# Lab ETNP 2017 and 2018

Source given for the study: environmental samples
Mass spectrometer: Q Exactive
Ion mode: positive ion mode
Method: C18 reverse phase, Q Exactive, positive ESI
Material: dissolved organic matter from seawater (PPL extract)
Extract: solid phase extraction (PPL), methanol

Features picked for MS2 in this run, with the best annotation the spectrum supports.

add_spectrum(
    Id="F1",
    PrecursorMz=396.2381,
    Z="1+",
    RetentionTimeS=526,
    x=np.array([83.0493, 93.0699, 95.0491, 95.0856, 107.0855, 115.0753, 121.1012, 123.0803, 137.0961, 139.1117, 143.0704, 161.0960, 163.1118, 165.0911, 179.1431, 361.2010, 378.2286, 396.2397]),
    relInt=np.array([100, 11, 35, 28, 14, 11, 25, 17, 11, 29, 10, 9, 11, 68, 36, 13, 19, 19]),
    assignment=["C5H7O+", "C7H9+", "C6H7O+", "C7H11+", "C8H11+", "C6H11O2+", "C9H13+", "C8H11O+", "C9H13O+", "C9H15O+", "C7H11O3+", "C11H13O+", "C11H15O+", "C10H13O2+", "C12H19O+", "C21H29O5+ loss of H2O + NH3", "C21H32NO5+ loss of H2O", "precursor"]
)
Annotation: The ion is C21H34NO6+. (p = 1.00)

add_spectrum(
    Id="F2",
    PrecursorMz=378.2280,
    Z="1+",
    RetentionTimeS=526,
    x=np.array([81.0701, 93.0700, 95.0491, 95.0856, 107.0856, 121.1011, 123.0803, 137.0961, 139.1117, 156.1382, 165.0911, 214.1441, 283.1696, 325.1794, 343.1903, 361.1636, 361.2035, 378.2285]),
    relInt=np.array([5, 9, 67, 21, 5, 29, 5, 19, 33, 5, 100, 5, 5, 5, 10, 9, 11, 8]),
    assignment=["C6H9+", "C7H9+", "C6H7O+", "C7H11+", "C8H11+", "C9H13+", "C8H11O+", "C9H13O+", "C9H15O+", "C9H18NO+", "C10H13O2+", "C11H20NO3+ loss of C10H12O2", "C19H23O2+ loss of C2H9NO3", "C21H25O3+ loss of 2 H2O + NH3", "C21H27O4+ loss of H2O + NH3", "", "", "precursor"]
)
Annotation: The ion is C21H32NO5+. (p = 1.00)

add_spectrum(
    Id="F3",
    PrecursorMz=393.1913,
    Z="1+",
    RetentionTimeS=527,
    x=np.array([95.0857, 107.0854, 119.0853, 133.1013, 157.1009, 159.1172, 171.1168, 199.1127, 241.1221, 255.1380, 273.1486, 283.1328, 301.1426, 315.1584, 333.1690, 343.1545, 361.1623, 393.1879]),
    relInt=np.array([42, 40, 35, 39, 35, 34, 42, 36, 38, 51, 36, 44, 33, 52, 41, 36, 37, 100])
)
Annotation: Unassigned.

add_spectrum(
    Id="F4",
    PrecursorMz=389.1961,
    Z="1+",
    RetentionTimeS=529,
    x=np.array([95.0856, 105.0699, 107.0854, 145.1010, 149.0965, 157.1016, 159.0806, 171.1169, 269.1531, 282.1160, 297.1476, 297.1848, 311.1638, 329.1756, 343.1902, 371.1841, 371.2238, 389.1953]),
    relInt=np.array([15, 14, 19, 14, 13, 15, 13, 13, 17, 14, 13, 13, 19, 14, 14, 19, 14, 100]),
    assignment=["C7H11+", "C8H9+", "C8H11+", "C11H13+", "C10H13O+", "C12H13+", "C11H11O+", "C13H15+", "C18H21O2+ loss of C4H8O4", "", "C19H21O3+ loss of C3H8O3", "C20H25O2+ loss of C2H4O4", "C20H23O3+ loss of C2H6O3", "C20H25O4+ loss of C2H4O2", "C21H27O4+ loss of CH2O2", "C22H27O5+ loss of H2O", "", "precursor"]
)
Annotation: The ion is C22H29O6+. (p = 1.00)

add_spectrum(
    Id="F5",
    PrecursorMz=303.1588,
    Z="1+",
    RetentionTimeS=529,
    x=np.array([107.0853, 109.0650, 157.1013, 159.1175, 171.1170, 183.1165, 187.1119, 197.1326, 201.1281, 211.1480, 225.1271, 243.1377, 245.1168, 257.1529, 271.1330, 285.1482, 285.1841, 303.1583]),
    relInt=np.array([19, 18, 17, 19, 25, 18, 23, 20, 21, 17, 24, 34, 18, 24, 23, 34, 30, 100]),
    assignment=["C8H11+ loss of C10H12O4", "C7H9O+ loss of C11H14O3", "C12H13+ loss of C6H10O4", "C12H15+ loss of C6H8O4", "C13H15+ loss of C5H8O4", "C14H15+ loss of C4H8O4", "C13H15O+ loss of C5H8O3", "C15H17+ loss of C3H6O4", "C14H17O+ loss of C4H6O3", "C16H19+ loss of C2H4O4", "C16H17O+ loss of C2H6O3", "C16H19O2+ loss of C2H4O2", "C15H17O3+ loss of C3H6O", "C17H21O2+ loss of CH2O2", "C17H19O3+ loss of CH4O", "C18H21O3+ loss of H2O", "", "precursor"]
)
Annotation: The ion is C18H23O4+. (p = 1.00)

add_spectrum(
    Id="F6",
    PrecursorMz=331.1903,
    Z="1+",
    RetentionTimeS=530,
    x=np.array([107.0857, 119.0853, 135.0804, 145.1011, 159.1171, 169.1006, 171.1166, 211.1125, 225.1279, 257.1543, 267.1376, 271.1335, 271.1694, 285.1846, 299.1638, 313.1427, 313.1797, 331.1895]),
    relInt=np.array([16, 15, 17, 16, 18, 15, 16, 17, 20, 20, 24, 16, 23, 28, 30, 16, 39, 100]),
    assignment=["C8H11+", "C9H11+", "C9H11O+ loss of C11H16O3", "C11H13+ loss of C9H14O4", "C12H15+ loss of C8H12O4", "C13H13+ loss of C7H14O4", "C13H15+ loss of C7H12O4", "C15H15O+ loss of C5H12O3", "C16H17O+ loss of C4H10O3", "C17H21O2+ loss of C3H6O2", "C18H19O2+ loss of C2H8O2", "C17H19O3+ loss of C3H8O", "C18H23O2+ loss of C2H4O2", "C19H25O2+ loss of CH2O2", "C19H23O3+ loss of CH4O", "", "C20H25O3+ loss of H2O", "precursor"]
)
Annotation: The ion is C20H27O4+. (p = 0.99)

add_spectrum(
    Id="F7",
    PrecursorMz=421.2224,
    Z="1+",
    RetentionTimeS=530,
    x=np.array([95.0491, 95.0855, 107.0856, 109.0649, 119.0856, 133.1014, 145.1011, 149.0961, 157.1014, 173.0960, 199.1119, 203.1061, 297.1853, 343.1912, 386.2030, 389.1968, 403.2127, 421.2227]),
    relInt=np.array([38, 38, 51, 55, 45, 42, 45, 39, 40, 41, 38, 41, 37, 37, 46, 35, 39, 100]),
    assignment=["C6H7O+", "C7H11+", "C8H11+", "C7H9O+", "C9H11+", "C10H13+", "C11H13+", "C10H13O+", "C12H13+", "C12H13O+", "C14H15O+", "C13H15O2+", "C20H25O2+ loss of C3H8O5", "C21H27O4+ loss of C2H6O3", "", "C22H29O6+ loss of CH4O", "C23H31O6+ loss of H2O", "precursor"]
)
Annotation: The ion is C23H33O7+. (p = 1.00)

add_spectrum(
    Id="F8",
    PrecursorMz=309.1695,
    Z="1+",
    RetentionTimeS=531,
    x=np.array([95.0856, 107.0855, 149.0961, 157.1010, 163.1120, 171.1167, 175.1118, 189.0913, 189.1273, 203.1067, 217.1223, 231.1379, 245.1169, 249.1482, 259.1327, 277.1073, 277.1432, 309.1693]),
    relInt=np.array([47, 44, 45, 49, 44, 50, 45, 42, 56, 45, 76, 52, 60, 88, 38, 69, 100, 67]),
    assignment=["C7H11+", "C8H11+", "C10H13O+ loss of C7H12O4", "C12H13+ loss of C5H12O5", "C11H15O+ loss of C6H10O4", "C13H15+ loss of C4H10O5", "C12H15O+ loss of C5H10O4", "C12H13O2+ loss of C5H12O3", "C13H17O+ loss of C4H8O4", "C13H15O2+ loss of C4H10O3", "C14H17O2+ loss of C3H8O3", "C15H19O2+ loss of C2H6O3", "C15H17O3+ loss of C2H8O2", "C15H21O3+ loss of C2H4O2", "C16H19O3+ loss of CH6O2", "", "C16H21O4+ loss of CH4O", "precursor"]
)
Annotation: The ion is C17H25O5+. (p = 0.99)

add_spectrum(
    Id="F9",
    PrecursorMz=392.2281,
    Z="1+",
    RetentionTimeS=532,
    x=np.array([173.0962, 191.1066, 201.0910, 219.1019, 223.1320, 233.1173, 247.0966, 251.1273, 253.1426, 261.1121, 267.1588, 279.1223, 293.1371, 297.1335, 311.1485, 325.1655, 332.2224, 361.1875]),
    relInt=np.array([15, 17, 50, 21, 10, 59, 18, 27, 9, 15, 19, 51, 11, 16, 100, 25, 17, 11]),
    assignment=["C12H13O+", "C12H15O2+", "C13H13O2+ loss of C5H21NO6", "", "", "", "", "", "", "C15H17O4+ loss of C3H17NO4", "C15H23O4+ loss of C3H11NO4", "C15H19O5+ loss of C3H15NO3", "", "C15H21O6+ loss of C3H13NO2", "C16H23O6+ loss of C2H11NO2", "C17H25O6+ loss of CH9NO2", "", ""]
)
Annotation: Likely formula C18H30O8 ([M+NH4]+, ion C18H34NO8+). (p = 0.97).
Possible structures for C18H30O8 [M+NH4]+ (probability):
10% tetramethyl decane-1,1,10,10-tetracarboxylate, COC(=O)C(CCCCCCCCC(C(=O)OC)C(=O)OC)C(=O)OC
5% tetramethyl decane-1,5,6,10-tetracarboxylate, COC(=O)CCCCC(C(=O)OC)C(CCCCC(=O)OC)C(=O)OC
85% something else

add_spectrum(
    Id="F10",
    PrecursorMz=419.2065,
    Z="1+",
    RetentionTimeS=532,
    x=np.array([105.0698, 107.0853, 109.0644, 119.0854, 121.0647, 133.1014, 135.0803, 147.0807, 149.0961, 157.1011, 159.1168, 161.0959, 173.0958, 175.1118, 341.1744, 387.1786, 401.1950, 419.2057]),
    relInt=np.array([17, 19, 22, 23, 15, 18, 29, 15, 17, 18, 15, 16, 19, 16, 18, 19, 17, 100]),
    assignment=["C8H9+", "C8H11+", "C7H9O+", "C9H11+", "C8H9O+", "C10H13+", "C9H11O+", "C10H11O+", "C10H13O+", "C12H13+", "C12H15+", "C11H13O+", "C12H13O+", "C12H15O+", "C21H25O4+ loss of C2H6O3", "C22H27O6+ loss of CH4O", "C23H29O6+ loss of H2O", "precursor"]
)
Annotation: The ion is C23H31O7+. (p = 0.99)

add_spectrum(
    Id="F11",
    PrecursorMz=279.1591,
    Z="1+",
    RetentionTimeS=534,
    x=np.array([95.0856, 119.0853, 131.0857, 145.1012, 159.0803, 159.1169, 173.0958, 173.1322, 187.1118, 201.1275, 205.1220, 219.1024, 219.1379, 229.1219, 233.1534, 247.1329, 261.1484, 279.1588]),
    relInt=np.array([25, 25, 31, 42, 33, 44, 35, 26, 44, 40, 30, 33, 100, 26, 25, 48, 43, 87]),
    assignment=["C7H11+ loss of C9H12O4", "C9H11+ loss of C7H12O4", "C10H11+ loss of C6H12O4", "C11H13+ loss of C5H10O4", "C11H11O+ loss of C5H12O3", "C12H15+ loss of C4H8O4", "C12H13O+ loss of C4H10O3", "C13H17+ loss of C3H6O4", "C13H15O+ loss of C3H8O3", "C14H17O+ loss of C2H6O3", "C13H17O2+ loss of C3H6O2", "C13H15O3+ loss of C3H8O", "C14H19O2+ loss of C2H4O2", "C15H17O2+ loss of CH6O2", "C15H21O2+ loss of CH2O2", "C15H19O3+ loss of CH4O", "C16H21O3+ loss of H2O", "precursor"]
)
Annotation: The ion is C16H23O4+. (p = 1.00)

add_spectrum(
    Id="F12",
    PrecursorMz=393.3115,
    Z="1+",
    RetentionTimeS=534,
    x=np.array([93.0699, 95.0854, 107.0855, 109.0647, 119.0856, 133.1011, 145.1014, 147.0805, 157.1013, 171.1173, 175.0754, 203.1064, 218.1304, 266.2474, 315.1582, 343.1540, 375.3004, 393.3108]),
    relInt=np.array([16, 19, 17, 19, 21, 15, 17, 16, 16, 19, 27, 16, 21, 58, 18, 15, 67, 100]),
    assignment=["C7H9+", "C7H11+", "C8H11+", "C7H9O+", "C9H11+", "C10H13+", "C11H13+", "C10H11O+", "C12H13+", "C13H15+", "C11H11O2+", "C13H15O2+ loss of C10H26N2O", "C14H18O2+•", "C17H32NO+ loss of C6H9NO2", "", "", "C23H39N2O2+ loss of H2O", "precursor"]
)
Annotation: Tentative composition C23H41N2O3+. (p = 0.64)

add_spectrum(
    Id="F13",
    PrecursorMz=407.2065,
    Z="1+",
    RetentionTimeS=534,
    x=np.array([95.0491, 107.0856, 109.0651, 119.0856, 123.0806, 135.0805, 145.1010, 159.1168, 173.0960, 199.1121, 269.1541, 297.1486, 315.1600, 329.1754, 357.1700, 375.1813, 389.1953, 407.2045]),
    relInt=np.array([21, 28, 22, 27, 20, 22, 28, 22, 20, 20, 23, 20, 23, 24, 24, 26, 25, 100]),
    assignment=["C6H7O+", "C8H11+", "C7H9O+", "C9H11+", "C8H11O+", "C9H11O+", "C11H13+", "C12H15+", "C12H13O+", "C14H15O+", "C18H21O2+ loss of C4H10O5", "C19H21O3+ loss of C3H10O4", "C19H23O4+ loss of C3H8O3", "C20H25O4+ loss of C2H6O3", "C21H25O5+ loss of CH6O2", "C21H27O6+ loss of CH4O", "C22H29O6+ loss of H2O", "precursor"]
)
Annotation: Likely formula C22H30O7 ([M+H]+, ion C22H31O7+). (p = 0.81)

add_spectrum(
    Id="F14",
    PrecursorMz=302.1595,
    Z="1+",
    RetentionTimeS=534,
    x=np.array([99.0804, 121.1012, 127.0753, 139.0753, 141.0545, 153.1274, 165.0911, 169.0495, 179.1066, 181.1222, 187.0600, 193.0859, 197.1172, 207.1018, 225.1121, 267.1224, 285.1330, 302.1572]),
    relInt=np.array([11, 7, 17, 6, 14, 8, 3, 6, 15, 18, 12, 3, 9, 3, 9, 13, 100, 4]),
    assignment=["C6H11O+", "C9H13+ loss of C5H11NO6", "C7H11O2+ loss of C7H13NO4", "C8H11O2+ loss of C6H13NO4", "C7H9O3+ loss of C7H15NO3", "C10H17O+ loss of C4H7NO5", "", "C8H9O4+ loss of C6H15NO2", "C11H15O2+ loss of C3H9NO4", "C11H17O2+ loss of C3H7NO4", "C8H11O5+ loss of C6H13NO", "", "C11H17O3+ loss of C3H7NO3", "", "C12H17O4+ loss of C2H7NO2", "C14H19O5+ loss of H2O + NH3", "C14H21O6+ loss of NH3", "precursor"]
)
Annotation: Likely formula C14H20O6 ([M+NH4]+, ion C14H24NO6+). (p = 0.99)

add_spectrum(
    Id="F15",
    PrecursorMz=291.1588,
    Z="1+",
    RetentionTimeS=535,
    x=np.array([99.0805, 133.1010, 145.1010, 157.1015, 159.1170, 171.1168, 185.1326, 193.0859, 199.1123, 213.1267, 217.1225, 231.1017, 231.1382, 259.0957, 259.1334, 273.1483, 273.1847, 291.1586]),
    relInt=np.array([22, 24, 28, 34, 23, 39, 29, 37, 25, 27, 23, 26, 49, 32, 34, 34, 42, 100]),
    assignment=["C6H11O+ loss of C11H12O3", "C10H13+ loss of C7H10O4", "C11H13+ loss of C6H10O4", "C12H13+ loss of C5H10O4", "C12H15+ loss of C5H8O4", "C13H15+ loss of C4H8O4", "C14H17+ loss of C3H6O4", "C11H13O3+ loss of C6H10O", "C14H15O+ loss of C3H8O3", "C15H17O+ loss of C2H6O3", "C14H17O2+ loss of C3H6O2", "C14H15O3+ loss of C3H8O", "C15H19O2+ loss of C2H4O2", "", "C16H19O3+ loss of CH4O", "C17H21O3+ loss of H2O", "", "precursor"]
)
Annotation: The ion is C17H23O4+. (p = 1.00)

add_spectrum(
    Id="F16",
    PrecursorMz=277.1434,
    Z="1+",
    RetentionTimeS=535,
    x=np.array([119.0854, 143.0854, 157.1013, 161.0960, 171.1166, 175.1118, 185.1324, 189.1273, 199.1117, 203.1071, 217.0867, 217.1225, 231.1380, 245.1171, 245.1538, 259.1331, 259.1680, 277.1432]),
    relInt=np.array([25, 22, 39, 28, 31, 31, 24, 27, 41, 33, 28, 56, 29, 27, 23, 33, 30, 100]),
    assignment=["C9H11+ loss of C7H10O4", "C11H11+ loss of C5H10O4", "C12H13+ loss of C4H8O4", "C11H13O+ loss of C5H8O3", "C13H15+ loss of C3H6O4", "C12H15O+ loss of C4H6O3", "C14H17+ loss of C2H4O4", "C13H17O+ loss of C3H4O3", "C14H15O+ loss of C2H6O3", "C13H15O2+ loss of C3H6O2", "C13H13O3+ loss of C3H8O", "C14H17O2+ loss of C2H4O2", "C15H19O2+ loss of CH2O2", "C15H17O3+ loss of CH4O", "", "C16H19O3+ loss of H2O", "", "precursor"]
)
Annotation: The ion is C16H21O4+. (p = 1.00)

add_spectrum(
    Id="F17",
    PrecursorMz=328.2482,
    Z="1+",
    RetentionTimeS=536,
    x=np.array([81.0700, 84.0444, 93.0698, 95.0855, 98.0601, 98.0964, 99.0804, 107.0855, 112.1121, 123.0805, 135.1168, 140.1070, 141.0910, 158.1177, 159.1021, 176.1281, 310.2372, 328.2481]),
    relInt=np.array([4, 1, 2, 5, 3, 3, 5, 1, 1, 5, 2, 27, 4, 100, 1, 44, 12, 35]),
    assignment=["", "", "", "", "", "", "", "C8H11+", "C7H14N+", "C8H11O+", "C10H15+ loss of C8H19NO4", "C8H14NO+ loss of C10H20O3", "", "C8H16NO2+ loss of C10H18O2", "", "C8H18NO3+ loss of C10H16O", "C18H32NO3+ loss of H2O", "precursor"]
)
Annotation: Level 3: C18H33NO4 | [M+H]+ | CC(C)CC1NC(=O)CCCCCCCC(C)OC(=O)CC1O or isomer

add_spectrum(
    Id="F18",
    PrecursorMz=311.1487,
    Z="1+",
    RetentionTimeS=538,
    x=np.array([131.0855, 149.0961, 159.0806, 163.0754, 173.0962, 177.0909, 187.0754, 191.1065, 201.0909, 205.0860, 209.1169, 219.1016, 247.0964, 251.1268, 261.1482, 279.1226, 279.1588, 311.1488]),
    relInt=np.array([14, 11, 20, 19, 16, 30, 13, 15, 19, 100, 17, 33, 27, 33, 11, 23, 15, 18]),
    assignment=["C10H11+ loss of C6H12O6", "C10H13O+ loss of C6H10O5", "C11H11O+ loss of C5H12O5", "C10H11O2+ loss of C6H12O4", "C12H13O+ loss of C4H10O5", "C11H13O2+ loss of C5H10O4", "", "C12H15O2+ loss of C4H8O4", "C13H13O2+ loss of C3H10O4", "C12H13O3+ loss of C4H10O3", "C12H17O3+ loss of C4H6O3", "C13H15O3+ loss of C3H8O3", "C14H15O4+ loss of C2H8O2", "C14H19O4+ loss of C2H4O2", "", "C15H19O5+ loss of CH4O", "", "precursor"]
)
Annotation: Likely formula C16H22O6 ([M+H]+, ion C16H23O6+). (p = 0.96).
Possible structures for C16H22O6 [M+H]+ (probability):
8% COC(=O)CCc1oc(CCCC(C)=O)c(C)c1C(=O)OC
3% trimethyl 6,7-dimethylidenecyclooctane-1,1,4-tricarboxylate, C=C1CC(C(=O)OC)CCC(C(=O)OC)(C(=O)OC)CC1=C
89% something else

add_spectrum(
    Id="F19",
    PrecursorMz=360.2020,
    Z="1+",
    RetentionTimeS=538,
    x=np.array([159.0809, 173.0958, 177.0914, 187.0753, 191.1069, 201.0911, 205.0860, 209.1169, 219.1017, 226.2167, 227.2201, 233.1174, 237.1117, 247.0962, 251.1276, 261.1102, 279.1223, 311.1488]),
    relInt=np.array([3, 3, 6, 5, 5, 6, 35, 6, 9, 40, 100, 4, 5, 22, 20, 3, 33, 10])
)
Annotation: Not annotated.

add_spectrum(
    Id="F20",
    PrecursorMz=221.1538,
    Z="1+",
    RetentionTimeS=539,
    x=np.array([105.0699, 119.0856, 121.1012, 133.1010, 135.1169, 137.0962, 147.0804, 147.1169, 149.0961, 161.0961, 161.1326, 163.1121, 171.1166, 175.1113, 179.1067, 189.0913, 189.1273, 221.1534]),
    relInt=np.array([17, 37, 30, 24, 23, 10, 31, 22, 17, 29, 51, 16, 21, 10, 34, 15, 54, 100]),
    assignment=["C8H9+ loss of C6H12O2", "C9H11+ loss of C5H10O2", "C9H13+ loss of C5H8O2", "C10H13+ loss of C4H8O2", "C10H15+ loss of C4H6O2", "C9H13O+ loss of C5H8O", "C10H11O+ loss of C4H10O", "C11H15+ loss of C3H6O2", "C10H13O+ loss of C4H8O", "C11H13O+ loss of C3H8O", "C12H17+ loss of C2H4O2", "C11H15O+ loss of C3H6O", "C13H15+ loss of CH6O2", "C12H15O+ loss of C2H6O", "C11H15O2+ loss of C3H6", "", "C13H17O+ loss of CH4O", "precursor"]
)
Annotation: The ion is C14H21O2+. (p = 1.00)

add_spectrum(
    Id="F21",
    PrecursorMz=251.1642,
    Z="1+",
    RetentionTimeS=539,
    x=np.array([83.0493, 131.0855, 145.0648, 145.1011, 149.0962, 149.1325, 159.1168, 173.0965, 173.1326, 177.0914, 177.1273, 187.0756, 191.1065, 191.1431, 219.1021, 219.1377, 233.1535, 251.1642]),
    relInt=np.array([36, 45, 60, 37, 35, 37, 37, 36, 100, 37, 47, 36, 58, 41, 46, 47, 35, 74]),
    assignment=["C5H7O+ loss of C10H16O2", "C10H11+ loss of C5H12O3", "", "C11H13+ loss of C4H10O3", "C10H13O+ loss of C5H10O2", "C11H17+ loss of C4H6O3", "C12H15+ loss of C3H8O3", "C12H13O+ loss of C3H10O2", "C13H17+ loss of C2H6O3", "C11H13O2+ loss of C4H10O", "C12H17O+ loss of C3H6O2", "", "C12H15O2+ loss of C3H8O", "C13H19O+ loss of C2H4O2", "", "C14H19O2+ loss of CH4O", "C15H21O2+ loss of H2O", "precursor"]
)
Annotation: Likely formula C15H22O3 ([M+H]+, ion C15H23O3+). (p = 0.83).
Possible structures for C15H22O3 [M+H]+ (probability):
4% C=C1C2CCC(C)(C)C1CCC(=O)C2C(=O)OC
4% COC(=O)CC(=O)C=CC1C(C)=CCCC1(C)C
4% COC(=O)CC1CC2C(C)=CCCC2(C)CC1=O
4% COC(=O)C=C1CCC(C)=CCCC(C)=CCO1
84% something else

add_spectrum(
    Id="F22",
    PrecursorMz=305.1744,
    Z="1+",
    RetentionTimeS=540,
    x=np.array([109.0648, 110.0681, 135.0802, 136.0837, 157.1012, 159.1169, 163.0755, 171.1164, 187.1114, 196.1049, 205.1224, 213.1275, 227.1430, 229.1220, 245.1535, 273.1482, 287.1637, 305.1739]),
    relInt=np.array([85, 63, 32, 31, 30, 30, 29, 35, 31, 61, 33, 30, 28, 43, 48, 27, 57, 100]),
    assignment=["C7H9O+ loss of C11H16O3", "", "C9H11O+ loss of C9H14O3", "", "C12H13+ loss of C6H12O4", "C12H15+ loss of C6H10O4", "C10H11O2+ loss of C8H14O2", "C13H15+ loss of C5H10O4", "C13H15O+ loss of C5H10O3", "", "C13H17O2+ loss of C5H8O2", "C15H17O+ loss of C3H8O3", "C16H19O+ loss of C2H6O3", "C15H17O2+ loss of C3H8O2", "C16H21O2+ loss of C2H4O2", "C17H21O3+ loss of CH4O", "C18H23O3+ loss of H2O", "precursor"]
)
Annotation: The ion is C18H25O4+. (p = 1.00)

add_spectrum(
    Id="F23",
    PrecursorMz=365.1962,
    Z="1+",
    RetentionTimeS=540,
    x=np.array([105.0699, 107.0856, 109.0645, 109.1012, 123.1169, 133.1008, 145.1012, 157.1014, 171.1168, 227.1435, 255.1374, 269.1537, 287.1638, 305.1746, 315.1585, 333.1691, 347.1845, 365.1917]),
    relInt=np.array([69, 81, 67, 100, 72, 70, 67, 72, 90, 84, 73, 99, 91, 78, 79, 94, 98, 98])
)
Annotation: Not annotated.

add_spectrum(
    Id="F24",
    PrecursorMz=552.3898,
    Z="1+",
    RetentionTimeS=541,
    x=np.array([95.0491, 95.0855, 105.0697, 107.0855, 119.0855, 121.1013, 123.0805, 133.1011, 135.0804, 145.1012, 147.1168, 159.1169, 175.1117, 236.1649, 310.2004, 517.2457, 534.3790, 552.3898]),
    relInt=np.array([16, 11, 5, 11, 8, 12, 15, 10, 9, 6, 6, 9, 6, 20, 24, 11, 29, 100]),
    assignment=["C6H7O+", "C7H11+", "C8H9+", "C8H11+", "C9H11+", "C9H13+", "C8H11O+", "C10H13+", "C9H11O+", "C11H13+", "C11H15+", "C12H15+", "C12H15O+", "C14H22NO2+", "C17H28NO4+", "", "C31H52NO6+ loss of H2O", "precursor"]
)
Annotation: The ion is C31H54NO7+. (p = 0.93)

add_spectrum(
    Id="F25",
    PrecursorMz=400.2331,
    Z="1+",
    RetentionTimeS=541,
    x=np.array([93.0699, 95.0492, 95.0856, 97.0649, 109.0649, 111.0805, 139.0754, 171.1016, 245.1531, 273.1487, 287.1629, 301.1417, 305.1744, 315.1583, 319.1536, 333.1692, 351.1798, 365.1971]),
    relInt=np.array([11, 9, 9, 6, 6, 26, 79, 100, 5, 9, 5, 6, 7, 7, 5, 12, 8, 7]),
    assignment=["C7H9+", "C6H7O+", "C7H11+", "C6H9O+", "C7H9O+", "C7H11O+", "C8H11O2+", "C9H15O3+", "", "C17H21O3+ loss of C3H13NO4", "", "", "C18H25O4+ loss of C2H9NO3", "C19H23O4+ loss of CH11NO3", "C18H23O5+ loss of C2H11NO2", "C19H25O5+ loss of CH9NO2", "C19H27O6+ loss of CH7NO", "C20H29O6+ loss of H2O + NH3"]
)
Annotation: Likely formula C20H30O7 ([M+NH4]+, ion C20H34NO7+). (p = 0.98)

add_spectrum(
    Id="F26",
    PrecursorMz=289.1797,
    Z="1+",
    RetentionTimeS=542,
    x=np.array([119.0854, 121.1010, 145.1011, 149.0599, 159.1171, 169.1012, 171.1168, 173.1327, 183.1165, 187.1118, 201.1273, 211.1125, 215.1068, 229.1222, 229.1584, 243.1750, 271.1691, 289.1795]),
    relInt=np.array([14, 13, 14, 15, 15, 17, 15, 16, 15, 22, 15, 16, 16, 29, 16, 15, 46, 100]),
    assignment=["C9H11+ loss of C9H14O3", "C9H13+ loss of C9H12O3", "C11H13+ loss of C7H12O3", "C9H9O2+ loss of C9H16O", "C12H15+ loss of C6H10O3", "C13H13+ loss of C5H12O3", "C13H15+ loss of C5H10O3", "C13H17+ loss of C5H8O3", "C14H15+ loss of C4H10O3", "C13H15O+ loss of C5H10O2", "C14H17O+ loss of C4H8O2", "C15H15O+ loss of C3H10O2", "C14H15O2+ loss of C4H10O", "C15H17O2+ loss of C3H8O", "C16H21O+ loss of C2H4O2", "C17H23O+ loss of CH2O2", "C18H23O2+ loss of H2O", "precursor"]
)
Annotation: The ion is C18H25O3+. (p = 0.98)

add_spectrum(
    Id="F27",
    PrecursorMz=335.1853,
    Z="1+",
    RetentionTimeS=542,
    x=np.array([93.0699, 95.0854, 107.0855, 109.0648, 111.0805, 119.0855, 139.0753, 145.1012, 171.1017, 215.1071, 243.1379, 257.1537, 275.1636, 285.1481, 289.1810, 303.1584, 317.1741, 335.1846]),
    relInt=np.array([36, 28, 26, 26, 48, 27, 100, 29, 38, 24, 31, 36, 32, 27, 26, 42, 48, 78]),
    assignment=["C7H9+", "C7H11+", "C8H11+", "C7H9O+", "C7H11O+", "C9H11+", "C8H11O2+ loss of C11H16O3", "C11H13+ loss of C8H14O5", "C9H15O3+ loss of C10H12O2", "C14H15O2+ loss of C5H12O3", "C16H19O2+ loss of C3H8O3", "C17H21O2+ loss of C2H6O3", "C17H23O3+ loss of C2H4O2", "C18H21O3+ loss of CH6O2", "C18H25O3+ loss of CH2O2", "C18H23O4+ loss of CH4O", "C19H25O4+ loss of H2O", "precursor"]
)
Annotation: The ion is C19H27O5+. (p = 1.00)

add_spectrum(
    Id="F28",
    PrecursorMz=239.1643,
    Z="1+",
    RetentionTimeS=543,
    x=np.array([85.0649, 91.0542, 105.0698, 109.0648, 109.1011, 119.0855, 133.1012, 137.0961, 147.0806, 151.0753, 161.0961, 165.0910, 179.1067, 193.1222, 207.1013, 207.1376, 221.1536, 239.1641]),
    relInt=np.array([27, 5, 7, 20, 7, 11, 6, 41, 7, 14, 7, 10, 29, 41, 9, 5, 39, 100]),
    assignment=["C5H9O+ loss of C9H14O2", "C7H7+ loss of C7H16O3", "C8H9+ loss of C6H14O3", "C7H9O+ loss of C7H14O2", "C8H13+ loss of C6H10O3", "C9H11+ loss of C5H12O3", "C10H13+ loss of C4H10O3", "C9H13O+ loss of C5H10O2", "", "C9H11O2+ loss of C5H12O", "C11H13O+ loss of C3H10O2", "C10H13O2+ loss of C4H10O", "C11H15O2+ loss of C3H8O", "C12H17O2+ loss of C2H6O", "", "C13H19O2+ loss of CH4O", "C14H21O2+ loss of H2O", "precursor"]
)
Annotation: The ion is C14H23O3+. (p = 1.00)

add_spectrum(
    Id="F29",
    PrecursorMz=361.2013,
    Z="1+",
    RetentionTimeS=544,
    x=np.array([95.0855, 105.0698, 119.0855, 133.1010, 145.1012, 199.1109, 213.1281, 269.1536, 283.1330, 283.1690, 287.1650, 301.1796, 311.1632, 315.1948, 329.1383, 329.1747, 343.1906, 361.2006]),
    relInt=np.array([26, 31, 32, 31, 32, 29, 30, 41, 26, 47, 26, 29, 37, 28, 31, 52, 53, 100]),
    assignment=["C7H11+", "C8H9+", "C9H11+", "C10H13+", "C11H13+", "C14H15O+ loss of C7H14O4", "C15H17O+ loss of C6H12O4", "C18H21O2+ loss of C3H8O3", "C18H19O3+ loss of C3H10O2", "C19H23O2+ loss of C2H6O3", "C18H23O3+ loss of C3H6O2", "C19H25O3+ loss of C2H4O2", "C20H23O3+ loss of CH6O2", "C20H27O3+ loss of CH2O2", "", "C20H25O4+ loss of CH4O", "C21H27O4+ loss of H2O", "precursor"]
)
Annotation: The ion is C21H29O5+. (p = 1.00)
